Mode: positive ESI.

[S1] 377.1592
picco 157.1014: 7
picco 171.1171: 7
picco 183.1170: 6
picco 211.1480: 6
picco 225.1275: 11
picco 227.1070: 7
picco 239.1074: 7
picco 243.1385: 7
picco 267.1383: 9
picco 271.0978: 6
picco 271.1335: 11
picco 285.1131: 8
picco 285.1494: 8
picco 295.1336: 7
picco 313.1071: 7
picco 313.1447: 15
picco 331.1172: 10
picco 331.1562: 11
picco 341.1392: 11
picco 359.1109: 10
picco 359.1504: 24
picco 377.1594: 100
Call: Composition C20H25O7+; not identified further. Estimated probability 1.00. Observed at 290 s.
Assigned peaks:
157.1014 C12H13+
171.1171 C13H15+
183.1170 C14H15+
211.1480 C16H19+
225.1275 C16H17O+
227.1070 C15H15O2+
239.1074 C16H15O2+
243.1385 C16H19O2+
267.1383 C18H19O2+
271.1335 C17H19O3+
285.1131 C17H17O4+ (C3H8O3 lost)
285.1494 C18H21O3+ (C2H4O4 lost)
295.1336 C19H19O3+ (CH6O4 lost)
313.1071 C18H17O5+ (C2H8O2 lost)
313.1447 C19H21O4+ (CH2O2 + H2O lost)
331.1172 C18H19O6+ (C2H6O lost)
341.1392 C20H21O5+ (2 H2O lost)
359.1504 C20H23O6+ (H2O lost)
377.1594 precursor

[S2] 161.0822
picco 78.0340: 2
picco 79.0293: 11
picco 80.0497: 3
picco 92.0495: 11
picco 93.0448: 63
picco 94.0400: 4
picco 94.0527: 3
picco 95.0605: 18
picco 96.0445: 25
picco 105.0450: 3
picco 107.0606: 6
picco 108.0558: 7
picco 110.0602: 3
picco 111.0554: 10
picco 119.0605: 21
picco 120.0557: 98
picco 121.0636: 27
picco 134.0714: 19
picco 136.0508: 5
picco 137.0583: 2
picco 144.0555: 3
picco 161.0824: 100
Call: Composition C8H9N4+; not identified further. Estimated probability 1.00. Observed at 19 s.
Assigned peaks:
79.0293 C4H3N2+ (C4H6N2 lost)
92.0495 C6H6N+ (C2H3N3 lost)
93.0448 C5H5N2+ (C3H4N2 lost)
95.0605 C5H7N2+ (C3H2N2 lost)
107.0606 C6H7N2+ (C2H2N2 lost)
108.0558 C5H6N3+ (C3H3N lost)
119.0605 C7H7N2+ (CH2N2 lost)
120.0557 C6H6N3+ (C2H3N lost)
121.0636 C6H7N3+•
134.0714 C7H8N3+ (HCN lost)
161.0824 precursor

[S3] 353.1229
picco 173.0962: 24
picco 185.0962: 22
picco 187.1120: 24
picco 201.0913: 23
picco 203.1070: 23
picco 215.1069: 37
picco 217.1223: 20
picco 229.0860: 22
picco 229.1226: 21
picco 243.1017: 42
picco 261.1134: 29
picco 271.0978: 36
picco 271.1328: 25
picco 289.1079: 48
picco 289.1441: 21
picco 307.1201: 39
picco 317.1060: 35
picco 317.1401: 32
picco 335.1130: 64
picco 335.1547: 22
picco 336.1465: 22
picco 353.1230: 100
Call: Best ion formula, uncertain: C17H21O8+. Estimated probability 0.60. Observed at 233 s.
Assigned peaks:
173.0962 C12H13O+
185.0962 C13H13O+
187.1120 C13H15O+
201.0913 C13H13O2+
203.1070 C13H15O2+
215.1069 C14H15O2+
217.1223 C14H17O2+
229.0860 C14H13O3+
229.1226 C15H17O2+
243.1017 C15H15O3+
289.1079 C16H17O5+ (CH2O2 + H2O lost)
335.1130 C17H19O7+ (H2O lost)
353.1230 precursor

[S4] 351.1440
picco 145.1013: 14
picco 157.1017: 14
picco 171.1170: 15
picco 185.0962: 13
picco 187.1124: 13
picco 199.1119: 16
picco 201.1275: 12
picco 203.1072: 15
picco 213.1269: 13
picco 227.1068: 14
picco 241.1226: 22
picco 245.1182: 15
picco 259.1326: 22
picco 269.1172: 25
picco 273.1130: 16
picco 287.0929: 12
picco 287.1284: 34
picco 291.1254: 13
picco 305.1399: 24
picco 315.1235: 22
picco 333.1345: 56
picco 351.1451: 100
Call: Ion C18H23O7+, likely [M+H]+ of C18H22O7; structure open. Estimated probability 0.86. Observed at 270 s.
Assigned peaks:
145.1013 C11H13+
157.1017 C12H13+
171.1170 C13H15+
185.0962 C13H13O+
187.1124 C13H15O+
199.1119 C14H15O+
201.1275 C14H17O+
203.1072 C13H15O2+
213.1269 C15H17O+
227.1068 C15H15O2+
241.1226 C16H17O2+
245.1182 C15H17O3+
259.1326 C16H19O3+ (C2H4O4 lost)
269.1172 C17H17O3+ (CH6O4 lost)
273.1130 C16H17O4+ (C2H6O3 lost)
287.1284 C17H19O4+ (CH2O2 + H2O lost)
315.1235 C18H19O5+ (2 H2O lost)
333.1345 C18H21O6+ (H2O lost)
351.1451 precursor

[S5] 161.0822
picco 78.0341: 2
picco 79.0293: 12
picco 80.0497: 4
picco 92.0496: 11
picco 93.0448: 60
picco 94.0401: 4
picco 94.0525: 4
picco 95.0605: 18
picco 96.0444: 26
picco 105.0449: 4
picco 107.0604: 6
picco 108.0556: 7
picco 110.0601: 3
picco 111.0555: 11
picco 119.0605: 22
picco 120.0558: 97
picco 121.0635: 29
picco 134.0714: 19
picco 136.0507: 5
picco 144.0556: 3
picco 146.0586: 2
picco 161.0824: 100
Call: Composition C8H9N4+; not identified further. Estimated probability 1.00. Observed at 3 s.
Assigned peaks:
79.0293 C4H3N2+ (C4H6N2 lost)
92.0496 C6H6N+ (C2H3N3 lost)
93.0448 C5H5N2+ (C3H4N2 lost)
95.0605 C5H7N2+ (C3H2N2 lost)
105.0449 C6H5N2+ (C2H4N2 lost)
107.0604 C6H7N2+ (C2H2N2 lost)
108.0556 C5H6N3+ (C3H3N lost)
119.0605 C7H7N2+ (CH2N2 lost)
120.0558 C6H6N3+ (C2H3N lost)
121.0635 C6H7N3+•
134.0714 C7H8N3+ (HCN lost)
161.0824 precursor

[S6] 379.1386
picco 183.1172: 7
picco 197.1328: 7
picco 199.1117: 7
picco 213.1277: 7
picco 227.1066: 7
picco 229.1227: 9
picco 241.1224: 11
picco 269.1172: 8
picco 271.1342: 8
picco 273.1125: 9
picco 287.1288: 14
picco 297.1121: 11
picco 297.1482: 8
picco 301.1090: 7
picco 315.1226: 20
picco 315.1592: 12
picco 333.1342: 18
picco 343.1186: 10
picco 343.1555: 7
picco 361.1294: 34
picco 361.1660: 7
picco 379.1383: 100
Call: Composition C19H23O8+; not identified further. Estimated probability 1.00. Observed at 263 s.
Assigned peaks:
183.1172 C14H15+
197.1328 C15H17+
199.1117 C14H15O+
213.1277 C15H17O+
227.1066 C15H15O2+
229.1227 C15H17O2+
241.1224 C16H17O2+
269.1172 C17H17O3+
273.1125 C16H17O4+
287.1288 C17H19O4+ (C2H4O4 lost)
297.1121 C18H17O4+ (CH6O4 lost)
315.1226 C18H19O5+ (CH2O2 + H2O lost)
333.1342 C18H21O6+ (CH2O2 lost)
343.1186 C19H19O6+ (2 H2O lost)
361.1294 C19H21O7+ (H2O lost)
379.1383 precursor

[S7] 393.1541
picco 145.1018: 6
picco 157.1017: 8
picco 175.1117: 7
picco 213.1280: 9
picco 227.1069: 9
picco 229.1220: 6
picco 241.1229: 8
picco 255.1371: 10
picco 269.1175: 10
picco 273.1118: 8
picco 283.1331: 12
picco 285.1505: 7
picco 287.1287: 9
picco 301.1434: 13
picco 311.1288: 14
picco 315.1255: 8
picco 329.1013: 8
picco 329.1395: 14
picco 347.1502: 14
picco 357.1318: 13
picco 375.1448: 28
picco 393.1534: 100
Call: Ion C20H25O8+, likely [M+H]+ of C20H24O8; structure open. Estimated probability 0.89. Observed at 287 s.
Assigned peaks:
145.1018 C11H13+
157.1017 C12H13+
175.1117 C12H15O+
213.1280 C15H17O+
227.1069 C15H15O2+
229.1220 C15H17O2+
241.1229 C16H17O2+
269.1175 C17H17O3+
273.1118 C16H17O4+
283.1331 C18H19O3+
287.1287 C17H19O4+
301.1434 C18H21O4+ (C2H4O4 lost)
311.1288 C19H19O4+ (CH6O4 lost)
329.1013 C18H17O6+ (C2H8O2 lost)
329.1395 C19H21O5+ (CH2O2 + H2O lost)
347.1502 C19H23O6+ (CH2O2 lost)
375.1448 C20H23O7+ (H2O lost)
393.1534 precursor

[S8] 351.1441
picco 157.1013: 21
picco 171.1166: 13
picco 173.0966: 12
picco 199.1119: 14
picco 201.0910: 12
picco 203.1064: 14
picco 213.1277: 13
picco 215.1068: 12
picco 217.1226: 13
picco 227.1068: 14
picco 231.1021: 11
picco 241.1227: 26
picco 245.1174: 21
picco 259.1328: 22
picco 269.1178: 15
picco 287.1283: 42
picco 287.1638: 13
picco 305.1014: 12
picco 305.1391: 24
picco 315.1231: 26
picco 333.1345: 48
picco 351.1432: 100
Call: Ion C18H23O7+, likely [M+H]+ of C18H22O7; structure open. Estimated probability 0.88. Observed at 288 s.
Assigned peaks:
157.1013 C12H13+
171.1166 C13H15+
173.0966 C12H13O+
199.1119 C14H15O+
201.0910 C13H13O2+
203.1064 C13H15O2+
213.1277 C15H17O+
215.1068 C14H15O2+
217.1226 C14H17O2+
227.1068 C15H15O2+
231.1021 C14H15O3+
241.1227 C16H17O2+
245.1174 C15H17O3+
259.1328 C16H19O3+ (C2H4O4 lost)
269.1178 C17H17O3+ (CH6O4 lost)
287.1283 C17H19O4+ (CH2O2 + H2O lost)
305.1014 C16H17O6+ (C2H6O lost)
305.1391 C17H21O5+ (CH2O2 lost)
315.1231 C18H19O5+ (2 H2O lost)
333.1345 C18H21O6+ (H2O lost)
351.1432 precursor

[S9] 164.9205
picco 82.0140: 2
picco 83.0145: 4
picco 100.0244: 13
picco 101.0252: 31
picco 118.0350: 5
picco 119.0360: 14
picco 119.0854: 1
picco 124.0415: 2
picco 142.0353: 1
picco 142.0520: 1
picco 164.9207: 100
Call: No annotation. Observed at 38 s.

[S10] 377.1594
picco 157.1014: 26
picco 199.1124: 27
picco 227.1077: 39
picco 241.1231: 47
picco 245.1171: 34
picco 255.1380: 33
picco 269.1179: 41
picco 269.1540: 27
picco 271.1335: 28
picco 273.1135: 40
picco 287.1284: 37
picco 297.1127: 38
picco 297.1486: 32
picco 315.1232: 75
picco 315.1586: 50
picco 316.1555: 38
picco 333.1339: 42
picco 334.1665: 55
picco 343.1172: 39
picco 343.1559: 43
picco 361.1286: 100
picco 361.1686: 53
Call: Composition C20H25O7+; not identified further. Estimated probability 0.96. Observed at 276 s.
Assigned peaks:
157.1014 C12H13+
199.1124 C14H15O+
227.1077 C15H15O2+
241.1231 C16H17O2+
245.1171 C15H17O3+
255.1380 C17H19O2+
269.1179 C17H17O3+
269.1540 C18H21O2+
271.1335 C17H19O3+
287.1284 C17H19O4+ (C3H6O3 lost)
297.1127 C18H17O4+ (C2H8O3 lost)
297.1486 C19H21O3+ (CH4O4 lost)
315.1232 C18H19O5+ (C2H6O2 lost)
315.1586 C19H23O4+ (CH2O3 lost)
333.1339 C18H21O6+ (C2H4O lost)
343.1172 C19H19O6+ (CH6O lost)
361.1286 C19H21O7+ (CH4 lost)

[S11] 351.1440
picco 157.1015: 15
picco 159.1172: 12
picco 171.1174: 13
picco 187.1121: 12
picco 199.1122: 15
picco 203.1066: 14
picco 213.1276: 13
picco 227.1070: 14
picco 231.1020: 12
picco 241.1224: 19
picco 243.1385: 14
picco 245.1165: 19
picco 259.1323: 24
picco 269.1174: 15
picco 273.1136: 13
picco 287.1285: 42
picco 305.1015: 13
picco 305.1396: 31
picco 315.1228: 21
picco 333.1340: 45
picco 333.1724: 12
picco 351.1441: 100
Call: Ion C18H23O7+, likely [M+H]+ of C18H22O7; structure open. Estimated probability 0.86. Observed at 276 s.
Assigned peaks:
157.1015 C12H13+
159.1172 C12H15+
171.1174 C13H15+
187.1121 C13H15O+
199.1122 C14H15O+
203.1066 C13H15O2+
213.1276 C15H17O+
227.1070 C15H15O2+
231.1020 C14H15O3+
241.1224 C16H17O2+
243.1385 C16H19O2+
245.1165 C15H17O3+
259.1323 C16H19O3+ (C2H4O4 lost)
269.1174 C17H17O3+ (CH6O4 lost)
287.1285 C17H19O4+ (CH2O2 + H2O lost)
305.1015 C16H17O6+ (C2H6O lost)
305.1396 C17H21O5+ (CH2O2 lost)
315.1228 C18H19O5+ (2 H2O lost)
333.1340 C18H21O6+ (H2O lost)
351.1441 precursor

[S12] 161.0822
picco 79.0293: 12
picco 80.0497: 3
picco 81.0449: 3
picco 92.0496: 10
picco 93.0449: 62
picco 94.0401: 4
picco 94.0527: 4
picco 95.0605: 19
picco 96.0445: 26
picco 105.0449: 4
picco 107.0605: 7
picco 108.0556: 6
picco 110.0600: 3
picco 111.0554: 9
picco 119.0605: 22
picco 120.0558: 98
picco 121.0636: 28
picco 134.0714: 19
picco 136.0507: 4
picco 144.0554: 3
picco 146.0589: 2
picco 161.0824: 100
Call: Composition C8H9N4+; not identified further. Estimated probability 1.00. Observed at 24 s.
Assigned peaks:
79.0293 C4H3N2+ (C4H6N2 lost)
92.0496 C6H6N+ (C2H3N3 lost)
93.0449 C5H5N2+ (C3H4N2 lost)
94.0401 C4H4N3+ (C4H5N lost)
95.0605 C5H7N2+ (C3H2N2 lost)
107.0605 C6H7N2+ (C2H2N2 lost)
108.0556 C5H6N3+ (C3H3N lost)
119.0605 C7H7N2+ (CH2N2 lost)
120.0558 C6H6N3+ (C2H3N lost)
121.0636 C6H7N3+•
134.0714 C7H8N3+ (HCN lost)
161.0824 precursor

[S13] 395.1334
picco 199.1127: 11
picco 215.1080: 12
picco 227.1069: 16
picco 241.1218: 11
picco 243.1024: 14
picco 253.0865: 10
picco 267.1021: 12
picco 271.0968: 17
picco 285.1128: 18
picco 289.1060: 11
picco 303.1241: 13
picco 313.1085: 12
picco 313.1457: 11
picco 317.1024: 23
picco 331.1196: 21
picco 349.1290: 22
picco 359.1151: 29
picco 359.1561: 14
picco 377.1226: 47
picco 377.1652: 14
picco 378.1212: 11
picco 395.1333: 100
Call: Ion C19H23O9+, likely [M+H]+ of C19H22O9; structure open. Estimated probability 0.93. Observed at 212 s.
Assigned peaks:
199.1127 C14H15O+
227.1069 C15H15O2+
241.1218 C16H17O2+
243.1024 C15H15O3+
253.0865 C16H13O3+
267.1021 C17H15O3+
271.0968 C16H15O4+
285.1128 C17H17O4+
317.1024 C17H17O6+ (C2H6O3 lost)
349.1290 C18H21O7+ (CH2O2 lost)
377.1226 C19H21O8+ (H2O lost)
395.1333 precursor

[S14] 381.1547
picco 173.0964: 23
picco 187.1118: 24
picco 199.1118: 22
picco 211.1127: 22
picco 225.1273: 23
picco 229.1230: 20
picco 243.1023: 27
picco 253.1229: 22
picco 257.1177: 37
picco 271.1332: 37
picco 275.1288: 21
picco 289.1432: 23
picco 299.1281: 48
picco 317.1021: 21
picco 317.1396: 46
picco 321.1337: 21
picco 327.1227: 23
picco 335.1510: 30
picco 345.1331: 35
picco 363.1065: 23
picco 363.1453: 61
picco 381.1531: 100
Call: Ion C19H25O8+, likely [M+H]+ of C19H24O8; structure open. Estimated probability 0.97. Observed at 282 s.
Assigned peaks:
173.0964 C12H13O+
187.1118 C13H15O+
199.1118 C14H15O+
211.1127 C15H15O+
225.1273 C16H17O+
229.1230 C15H17O2+
243.1023 C15H15O3+
253.1229 C17H17O2+
257.1177 C16H17O3+
271.1332 C17H19O3+
275.1288 C16H19O4+
289.1432 C17H21O4+ (C2H4O4 lost)
299.1281 C18H19O4+ (CH6O4 lost)
317.1021 C17H17O6+ (C2H8O2 lost)
317.1396 C18H21O5+ (CH2O2 + H2O lost)
321.1337 C17H21O6+ (C2H4O2 lost)
327.1227 C19H19O5+ (3 H2O lost)
345.1331 C19H21O6+ (2 H2O lost)
363.1453 C19H23O7+ (H2O lost)
381.1531 precursor

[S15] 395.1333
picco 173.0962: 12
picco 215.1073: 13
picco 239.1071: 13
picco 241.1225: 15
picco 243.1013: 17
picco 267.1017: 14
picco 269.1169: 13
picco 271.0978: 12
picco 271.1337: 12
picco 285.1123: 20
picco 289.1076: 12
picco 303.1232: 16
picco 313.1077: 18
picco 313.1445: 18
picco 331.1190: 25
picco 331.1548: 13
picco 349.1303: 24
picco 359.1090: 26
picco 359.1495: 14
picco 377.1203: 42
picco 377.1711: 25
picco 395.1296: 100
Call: Not annotated. Observed at 242 s.

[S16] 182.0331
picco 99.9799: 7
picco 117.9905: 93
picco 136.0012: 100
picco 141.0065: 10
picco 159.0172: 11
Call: No confident match or formula. Observed at 42 s.

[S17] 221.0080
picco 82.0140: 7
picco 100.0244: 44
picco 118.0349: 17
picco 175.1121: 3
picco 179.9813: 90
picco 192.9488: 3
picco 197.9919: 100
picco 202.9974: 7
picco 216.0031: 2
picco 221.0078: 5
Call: Unassigned. Observed at 45 s.

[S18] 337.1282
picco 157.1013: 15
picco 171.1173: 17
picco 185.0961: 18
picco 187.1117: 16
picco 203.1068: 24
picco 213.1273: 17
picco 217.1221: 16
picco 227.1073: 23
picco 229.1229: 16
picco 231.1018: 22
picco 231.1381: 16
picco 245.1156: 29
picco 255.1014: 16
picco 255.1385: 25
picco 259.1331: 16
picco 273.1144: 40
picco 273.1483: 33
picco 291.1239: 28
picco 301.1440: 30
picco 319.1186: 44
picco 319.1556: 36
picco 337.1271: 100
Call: Composition C17H21O7+; not identified further. Estimated probability 0.98. Observed at 277 s.
Assigned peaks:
157.1013 C12H13+
171.1173 C13H15+
185.0961 C13H13O+
187.1117 C13H15O+
203.1068 C13H15O2+
213.1273 C15H17O+
217.1221 C14H17O2+
227.1073 C15H15O2+
229.1229 C15H17O2+
231.1018 C14H15O3+
231.1381 C15H19O2+
255.1014 C16H15O3+ (CH6O4 lost)
259.1331 C16H19O3+ (CH2O4 lost)
291.1239 C16H19O5+ (CH2O2 lost)
319.1186 C17H19O6+ (H2O lost)
337.1271 precursor

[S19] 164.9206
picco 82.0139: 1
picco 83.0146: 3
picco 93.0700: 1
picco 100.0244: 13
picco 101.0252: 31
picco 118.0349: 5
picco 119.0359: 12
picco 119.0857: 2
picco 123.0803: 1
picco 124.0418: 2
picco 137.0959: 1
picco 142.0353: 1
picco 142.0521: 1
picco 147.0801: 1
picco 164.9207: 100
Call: No annotation. Observed at 44 s.

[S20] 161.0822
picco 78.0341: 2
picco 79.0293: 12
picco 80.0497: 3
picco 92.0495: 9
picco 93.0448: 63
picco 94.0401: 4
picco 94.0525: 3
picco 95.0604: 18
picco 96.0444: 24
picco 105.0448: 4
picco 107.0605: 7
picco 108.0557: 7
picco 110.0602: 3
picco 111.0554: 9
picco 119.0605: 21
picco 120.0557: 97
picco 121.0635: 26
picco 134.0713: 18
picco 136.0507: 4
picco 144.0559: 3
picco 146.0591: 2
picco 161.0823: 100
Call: Composition C8H9N4+; not identified further. Estimated probability 1.00. Observed at 8 s.
Assigned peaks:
79.0293 C4H3N2+ (C4H6N2 lost)
92.0495 C6H6N+ (C2H3N3 lost)
93.0448 C5H5N2+ (C3H4N2 lost)
95.0604 C5H7N2+ (C3H2N2 lost)
105.0448 C6H5N2+ (C2H4N2 lost)
107.0605 C6H7N2+ (C2H2N2 lost)
108.0557 C5H6N3+ (C3H3N lost)
119.0605 C7H7N2+ (CH2N2 lost)
120.0557 C6H6N3+ (C2H3N lost)
121.0635 C6H7N3+•
134.0713 C7H8N3+ (HCN lost)
161.0823 precursor

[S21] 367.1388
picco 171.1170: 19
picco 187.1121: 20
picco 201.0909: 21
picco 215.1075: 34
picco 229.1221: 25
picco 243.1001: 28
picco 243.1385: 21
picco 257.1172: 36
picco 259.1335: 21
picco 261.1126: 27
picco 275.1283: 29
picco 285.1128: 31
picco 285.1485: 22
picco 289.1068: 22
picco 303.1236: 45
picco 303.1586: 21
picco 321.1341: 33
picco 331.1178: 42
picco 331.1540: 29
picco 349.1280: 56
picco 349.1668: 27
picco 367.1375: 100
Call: Ion C18H23O8+, likely [M+H]+ of C18H22O8; structure open. Estimated probability 0.88. Observed at 287 s.
Assigned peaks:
171.1170 C13H15+
187.1121 C13H15O+
201.0909 C13H13O2+
215.1075 C14H15O2+
229.1221 C15H17O2+
243.1385 C16H19O2+
257.1172 C16H17O3+
259.1335 C16H19O3+
261.1126 C15H17O4+
275.1283 C16H19O4+ (C2H4O4 lost)
285.1128 C17H17O4+ (CH6O4 lost)
289.1068 C16H17O5+ (C2H6O3 lost)
303.1236 C17H19O5+ (CH2O2 + H2O lost)
321.1341 C17H21O6+ (CH2O2 lost)
331.1178 C18H19O6+ (2 H2O lost)
349.1280 C18H21O7+ (H2O lost)
367.1375 precursor

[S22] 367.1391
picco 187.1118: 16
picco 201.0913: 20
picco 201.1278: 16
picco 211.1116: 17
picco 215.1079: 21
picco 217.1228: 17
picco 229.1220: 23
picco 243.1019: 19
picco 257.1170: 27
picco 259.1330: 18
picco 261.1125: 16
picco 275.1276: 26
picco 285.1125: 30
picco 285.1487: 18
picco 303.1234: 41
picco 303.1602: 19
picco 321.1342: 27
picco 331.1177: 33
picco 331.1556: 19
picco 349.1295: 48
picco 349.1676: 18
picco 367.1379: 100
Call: Ion C18H23O8+, likely [M+H]+ of C18H22O8; structure open. Estimated probability 0.88. Observed at 269 s.
Assigned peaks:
187.1118 C13H15O+
201.0913 C13H13O2+
201.1278 C14H17O+
211.1116 C15H15O+
217.1228 C14H17O2+
229.1220 C15H17O2+
243.1019 C15H15O3+
257.1170 C16H17O3+
259.1330 C16H19O3+
261.1125 C15H17O4+
275.1276 C16H19O4+ (C2H4O4 lost)
285.1125 C17H17O4+ (CH6O4 lost)
303.1234 C17H19O5+ (CH2O2 + H2O lost)
321.1342 C17H21O6+ (CH2O2 lost)
331.1177 C18H19O6+ (2 H2O lost)
349.1295 C18H21O7+ (H2O lost)
367.1379 precursor

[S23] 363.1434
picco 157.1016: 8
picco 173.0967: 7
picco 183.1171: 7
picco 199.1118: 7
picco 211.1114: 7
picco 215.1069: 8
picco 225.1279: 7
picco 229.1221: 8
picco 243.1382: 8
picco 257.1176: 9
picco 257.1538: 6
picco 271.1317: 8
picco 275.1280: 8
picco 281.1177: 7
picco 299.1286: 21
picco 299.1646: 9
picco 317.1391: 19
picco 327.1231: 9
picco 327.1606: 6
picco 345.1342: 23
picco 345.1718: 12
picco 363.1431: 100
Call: Composition C19H23O7+; not identified further. May be an in-source fragment. Estimated probability 0.99. Observed at 287 s.
Assigned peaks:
157.1016 C12H13+
173.0967 C12H13O+
183.1171 C14H15+
199.1118 C14H15O+
211.1114 C15H15O+
215.1069 C14H15O2+
225.1279 C16H17O+
229.1221 C15H17O2+
243.1382 C16H19O2+
257.1176 C16H17O3+
257.1538 C17H21O2+
275.1280 C16H19O4+ (C3H4O3 lost)
281.1177 C18H17O3+ (CH6O4 lost)
299.1286 C18H19O4+ (CH2O2 + H2O lost)
317.1391 C18H21O5+ (CH2O2 lost)
327.1231 C19H19O5+ (2 H2O lost)
345.1342 C19H21O6+ (H2O lost)
363.1431 precursor

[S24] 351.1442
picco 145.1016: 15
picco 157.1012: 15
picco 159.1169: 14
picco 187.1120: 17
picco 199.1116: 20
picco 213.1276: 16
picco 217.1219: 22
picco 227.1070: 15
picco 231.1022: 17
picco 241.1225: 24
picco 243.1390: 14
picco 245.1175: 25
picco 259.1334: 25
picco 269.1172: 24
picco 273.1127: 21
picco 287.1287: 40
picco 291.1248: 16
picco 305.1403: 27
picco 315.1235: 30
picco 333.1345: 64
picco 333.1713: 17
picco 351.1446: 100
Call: Ion C18H23O7+, likely [M+H]+ of C18H22O7; structure open. Estimated probability 0.92. Observed at 282 s.
Ranked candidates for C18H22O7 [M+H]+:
7% CC(C)C1OC(=O)C2=C1C(O)C1OC(=O)C3(C)C(O)C4OC4C2(C)C13
7% CC(O)C1OC(=O)C=C2C3(C)C(O)CCC4(C)C(=O)OC(C43)C3OC213
5% CC1C(=O)OC2CC34C5CC(C(C)(C)C)C3C(=O)OC4(C(=O)O5)C21O
3% CCc1oc(=O)cc2c1CC1OC(=O)C3(C)C(O)C(O)C(O)C2(C)C13
78% none of these
Assigned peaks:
145.1016 C11H13+
157.1012 C12H13+
159.1169 C12H15+
187.1120 C13H15O+
199.1116 C14H15O+
213.1276 C15H17O+
217.1219 C14H17O2+
227.1070 C15H15O2+
231.1022 C14H15O3+
241.1225 C16H17O2+
243.1390 C16H19O2+
245.1175 C15H17O3+
259.1334 C16H19O3+ (C2H4O4 lost)
269.1172 C17H17O3+ (CH6O4 lost)
273.1127 C16H17O4+ (C2H6O3 lost)
287.1287 C17H19O4+ (CH2O2 + H2O lost)
315.1235 C18H19O5+ (2 H2O lost)
333.1345 C18H21O6+ (H2O lost)
351.1446 precursor

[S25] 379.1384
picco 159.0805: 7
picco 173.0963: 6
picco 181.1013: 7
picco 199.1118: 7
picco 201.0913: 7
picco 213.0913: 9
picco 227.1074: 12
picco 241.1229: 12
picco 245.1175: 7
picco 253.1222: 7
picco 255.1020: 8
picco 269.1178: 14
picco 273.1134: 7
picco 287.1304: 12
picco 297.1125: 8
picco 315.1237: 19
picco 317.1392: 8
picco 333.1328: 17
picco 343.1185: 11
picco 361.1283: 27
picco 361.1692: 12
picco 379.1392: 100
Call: Composition C19H23O8+; not identified further. Estimated probability 0.98. Observed at 247 s.
Assigned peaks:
159.0805 C11H11O+
173.0963 C12H13O+
181.1013 C14H13+
199.1118 C14H15O+
201.0913 C13H13O2+
213.0913 C14H13O2+
227.1074 C15H15O2+
241.1229 C16H17O2+
245.1175 C15H17O3+
253.1222 C17H17O2+
255.1020 C16H15O3+
269.1178 C17H17O3+
273.1134 C16H17O4+
297.1125 C18H17O4+ (CH6O4 lost)
315.1237 C18H19O5+ (CH2O2 + H2O lost)
317.1392 C18H21O5+ (CH2O3 lost)
333.1328 C18H21O6+ (CH2O2 lost)
343.1185 C19H19O6+ (2 H2O lost)
361.1283 C19H21O7+ (H2O lost)
379.1392 precursor

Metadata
Source given for the study: environmental samples
MS platform: Q Exactive
Study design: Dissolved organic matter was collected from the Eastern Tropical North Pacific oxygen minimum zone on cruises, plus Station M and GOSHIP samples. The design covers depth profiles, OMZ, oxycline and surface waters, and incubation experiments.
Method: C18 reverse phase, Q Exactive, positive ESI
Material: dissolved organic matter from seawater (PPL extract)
Extract: solid phase extraction (PPL), methanol
Study: Lab ETNP 2017 and 2018
Accession: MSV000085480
